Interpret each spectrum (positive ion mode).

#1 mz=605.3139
159.0805 1 C11H11O+
213.1631 1 C16H21+
215.1435 2 C15H19O+
223.0502 4 C4H17O6P2+
241.0643 1
243.1735 1 C17H23O+
271.2061 5 C19H27O+
279.1147 13 C15H20O3P+
297.1244 2
335.1778 11 C19H28O3P+
343.0888 2
353.1886 1
361.0966 1
399.1506 1
437.1332 1
493.1933 2
549.2526 2
605.3171 100 C33H51O6P2+ (precursor)
ID: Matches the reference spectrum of Bis (2,4-di-tert-butylphenyl) pentaerythritol diphosphite. Formula C33H50O6P2, ion [M+H]+, structure CC(C)(C)c1ccc(OP2OCC3(CO2)COP(Oc2ccc(C(C)(C)C)cc2C(C)(C)C)OC3)c(C(C)(C)C)c1. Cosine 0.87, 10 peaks. Retention 441 s.

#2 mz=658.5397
161.1322 1
171.1174 1
211.1503 1
213.1648 1
215.1813 1
223.1490 1
227.1801 2
239.2373 2
257.2485 2
269.2273 1
293.2272 7 C22H29+
311.2375 13 C22H31O+
313.2751 100 C19H37O3+
385.2764 19 C25H37O3+
623.5062 12 C41H67O4+ (H2O + NH3 lost)
641.5173 23 C41H69O5+ (NH3 lost)
658.5439 82 C41H72NO5+ (precursor)
ID: diacylglycerol; DG 16:0_22:6; C41H68O5; [M+NH4]+. Chain lengths come from the fragments; sn-positions and double-bond positions are open. Retention 441 s.

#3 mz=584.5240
285.2428 25 C17H33O3+
311.2582 37 C19H35O3+
313.2741 46 C19H37O3+
339.2899 25 C21H39O3+
549.4886 100 C35H65O4+ (H2O + NH3 lost)
567.4987 10 C35H67O5+ (NH3 lost)
584.5259 40 C35H70NO5+ (precursor)
ID: Level 3: DG 32:1 | C35H66O5 | [M+NH4]+. Retention 444 s.

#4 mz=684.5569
121.1012 1
135.1171 2
185.1324 1
201.1629 1
211.1472 2
213.1646 1
215.1799 2
223.1484 1
227.1799 3
265.2527 2
269.2266 2
293.2267 8 C22H29+
311.2374 14 C22H31O+
339.2899 100 C21H39O3+
385.2744 24 C25H37O3+
649.5212 16 C43H69O4+ (H2O + NH3 lost)
667.5300 27 C43H71O5+ (NH3 lost)
684.5563 41 C43H74NO5+ (precursor)
ID: diacylglycerol; DG 18:1_22:6; C43H70O5; [M+NH4]+. Retention 449 s.

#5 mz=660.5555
131.0854 3
159.1163 3
173.1327 3
187.1475 3
201.1634 5 C15H21+
203.1784 3
215.1793 5 C16H23+
239.2374 3
269.2267 4
287.2374 5 C20H31O+
295.2422 10 C22H31+
313.2717 100
339.2905 33 C21H39O3+
361.2750 7 C23H37O3+
387.2903 68 C25H39O3+
625.5217 45 C41H69O4+ (H2O + NH3 lost)
643.5306 75 C41H71O5+ (NH3 lost)
660.5565 61 C41H74NO5+ (precursor)
ID: Head-group and chain ions give diacylglycerol: DG 16:0_22:5, C41H70O5, [M+NH4]+. Retention 454 s.

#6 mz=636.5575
135.1163 1
245.2268 2
263.2373 4 C18H31O+
265.2523 2
313.2729 1
337.2742 69 C21H37O3+
339.2897 72 C21H39O3+
527.4809 2
545.4947 1
601.5193 100 C39H69O4+ (H2O + NH3 lost)
619.5308 33 C39H71O5+ (NH3 lost)
636.5568 35 C39H74NO5+ (precursor)
ID: [M+NH4]+ of DG 18:1_18:2, C39H70O5 (rule-based lipid annotation). Retention 459 s.

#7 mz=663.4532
327.0776 1
383.1419 3 C22H24O4P+
439.2038 9 C26H32O4P+
495.2668 33 C30H40O4P+ (C12H24 lost)
551.3295 37 C34H48O4P+ (C8H16 lost)
605.4604 1
607.3918 48 C38H56O4P+ (C4H8 lost)
661.3382 1
663.4548 100 C42H64O4P+ (precursor)
ID: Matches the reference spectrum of Tris(2,4-di-tert-butylphenyl)phosphate. Formula C42H63O4P, ion [M+H]+, structure CC(C)(C)c1ccc(OP(=O)(Oc2ccc(C(C)(C)C)cc2C(C)(C)C)Oc2ccc(C(C)(C)C)cc2C(C)(C)C)c(C(C)(C)C)c1. Class: Organic phosphoric acids and derivatives. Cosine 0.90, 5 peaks. Retention 462 s.

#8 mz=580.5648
250.2505 1
252.2669 2
264.2699 41 C18H34N+
278.2831 1
282.2808 8 C18H36NO+
298.2991 3
301.1412 20
302.1439 23
517.4847 1
532.5593 2
544.5487 11 C37H70NO+ (2 H2O lost)
545.4006 1
545.5302 2
562.5573 100 C37H72NO2+ (H2O lost)
563.4832 3
563.5283 1
563.5519 3
580.5631 48 C37H74NO3+ (precursor)
ID: ceramide; Cer 18:1;O2/19:0; C37H73NO3; [M+H]+. Retention 464 s.

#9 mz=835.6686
184.0729 1
652.6008 10
776.5943 20 C44H84NNaO6P+ (C3H9N lost)
833.0015 1
835.6652 100 C47H93N2NaO6P+ (precursor)
ID: [M+Na]+ of SM 42:2;O2, C47H93N2O6P. Confidence 0.99. Retention 468 s.

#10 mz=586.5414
239.2367 2
257.2459 2
313.2742 100 C19H37O3+
551.5046 88 C35H67O4+ (H2O + NH3 lost)
569.5116 9 C35H69O5+ (NH3 lost)
586.5410 29 C35H72NO5+ (precursor)
ID: Head-group and chain ions give diacylglycerol: DG 16:0_16:0, C35H68O5, [M+NH4]+. Retention 469 s.

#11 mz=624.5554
59.0647 1
251.2373 2
263.2387 3
265.2516 1
299.2585 1
311.2533 2
313.2734 5 C19H37O3+
325.2739 19 C20H37O3+
327.2886 25 C20H39O3+
337.2733 23 C21H37O3+
339.2871 20
351.2876 2
353.3105 3
589.5189 100 C38H69O4+ (H2O + NH3 lost)
606.5983 2
607.4094 2
607.5314 8 C38H71O5+ (NH3 lost)
624.5546 83 C38H74NO5+ (precursor)
ID: DG 35:2, C38H70O5, [M+NH4]+; diacylglycerol by its class-specific fragments. Retention 469 s.

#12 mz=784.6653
184.0721 7
252.2674 2
264.2675 21 C18H34N+
282.2777 2
574.5887 2
586.5909 13 C40H76NO+ (C6H14O7 lost)
588.6078 2
601.5192 1
604.6038 46 C40H78NO2+ (C6H12O6 lost)
622.6102 8 C40H80NO3+ (C6H10O5 lost)
643.5961 3
725.5072 3
766.6569 100 C46H88NO7+ (H2O lost)
784.6610 39 C46H90NO8+ (precursor)
ID: Ion C46H90NO8+, likely [M+H]+ of C46H89NO8; structure open. Class: Sphingolipids. Confidence 1.00. Retention 473 s.

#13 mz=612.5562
239.2366 2
247.2420 1
257.2472 2
265.2531 3
313.2739 75 C19H37O3+
339.2898 73 C21H39O3+
575.6813 1
577.5192 100 C37H69O4+ (H2O + NH3 lost)
595.5316 14 C37H71O5+ (NH3 lost)
612.5571 18 C37H74NO5+ (precursor)
ID: Lipid: DG 16:0_18:1 (C37H70O5, [M+NH4]+). Retention 475 s.

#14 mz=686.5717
171.1166 2
175.1478 2
201.1634 2
211.1482 2
213.1638 2
215.1793 2
223.1478 2
227.1794 4
267.2685 2
269.2268 3
285.2795 3
293.2268 12 C22H29+
311.2376 20 C22H31O+
341.3052 100 C21H41O3+
385.2745 30 C25H37O3+
651.5363 28 C43H71O4+ (H2O + NH3 lost)
669.5467 31 C43H73O5+ (NH3 lost)
686.5722 31 C43H76NO5+ (precursor)
ID: Level 3: DG 18:0_22:6 | C43H72O5 | [M+NH4]+. Retention 477 s.

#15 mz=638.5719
247.2413 1
265.2528 3
313.2734 7 C19H37O3+
337.2745 5 C21H37O3+
339.2893 92 C21H39O3+
341.3048 6 C21H41O3+
365.3056 7 C23H41O3+
603.5344 100 C39H71O4+ (H2O + NH3 lost)
621.5452 14 C39H73O5+ (NH3 lost)
638.5716 27 C39H76NO5+ (precursor)
ID: Head-group and chain ions give diacylglycerol: DG 18:1_18:1, C39H72O5, [M+NH4]+. Double-bond positions are not determined. Retention 482 s.

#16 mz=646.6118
250.2523 2
252.2686 3
262.2526 21 C18H32N+
264.2683 26 C18H34N+
280.2635 3
282.2796 4 C18H36NO+
287.2375 1
313.2545 2
341.3044 1
387.2888 4
389.3005 1
598.5917 3
610.5920 15 C42H76NO+ (2 H2O lost)
611.5386 4
628.6027 100 C42H78NO2+ (H2O lost)
629.5510 12
646.6091 33 C42H80NO3+ (precursor)
ID: Ion C42H80NO3+, likely [M+H]+ of C42H79NO3; structure open. Class: Sphingolipids. Confidence 0.99. Retention 484 s.

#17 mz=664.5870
337.2738 33 C21H37O3+
339.2897 23 C21H39O3+
341.3048 4 C21H41O3+
363.2912 3
365.3047 25 C23H41O3+
367.3219 38 C23H43O3+
439.2081 2
440.2069 3
495.2664 7
496.2688 18
551.3276 5
552.3349 19
555.5214 2
607.3927 3
608.3951 29
629.5522 100 C41H73O4+ (H2O + NH3 lost)
647.5609 37 C41H75O5+ (NH3 lost)
664.5882 80 C41H78NO5+ (precursor)
ID: DG 38:3, C41H74O5, [M+NH4]+; diacylglycerol by its class-specific fragments. Retention 488 s.

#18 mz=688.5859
133.0998 1
159.1178 1
173.1324 1
175.1458 1
199.1498 1
201.1619 2
213.1650 1
215.1785 2
229.1931 1
295.2443 4 C22H31+
313.2515 11 C22H33O+
341.3055 42 C21H41O3+
367.3213 1
369.2764 1
387.2900 28 C25H39O3+
653.5499 36 C43H73O4+ (H2O + NH3 lost)
671.5602 54 C43H75O5+ (NH3 lost)
688.5902 100 C43H78NO5+ (precursor)
ID: DG 18:0_22:5, C43H74O5, [M+NH4]+; diacylglycerol by its class-specific fragments. Retention 488 s.

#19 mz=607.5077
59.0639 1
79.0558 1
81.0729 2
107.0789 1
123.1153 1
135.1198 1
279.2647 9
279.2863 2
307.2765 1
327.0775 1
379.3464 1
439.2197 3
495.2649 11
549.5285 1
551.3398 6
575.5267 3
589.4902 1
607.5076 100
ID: Not annotated. Retention 491 s.

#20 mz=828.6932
252.2678 2
264.2681 11 C18H34N+
282.2788 1
384.3838 2
618.6179 7 C41H80NO2+
630.6178 35 C42H80NO2+ (C6H14O7 lost)
632.6337 5 C42H82NO2+ (C6H12O7 lost)
645.4836 1
648.6291 45 C42H82NO3+ (C6H12O6 lost)
666.6392 6 C42H84NO4+ (C6H10O5 lost)
769.4750 1
810.6822 100 C48H92NO8+ (H2O lost)
828.6921 34 C48H94NO9+ (precursor)
ID: Ion C48H94NO9+, likely [M+H]+ of C48H93NO9; structure open. Class: Sphingolipids. Confidence 1.00. Retention 491 s.

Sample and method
Organism: Mus musculus
Genotype: mdx/mTR mutant
Health: muscular dystrophy model
Material: tibialis anterior skeletal muscle
Method: positive mode
Project: Metabolomics Workbench ST000753 - GNPS - Comparison of the metabolome and lipidome of wild type and mdx/mTR mice
Tags: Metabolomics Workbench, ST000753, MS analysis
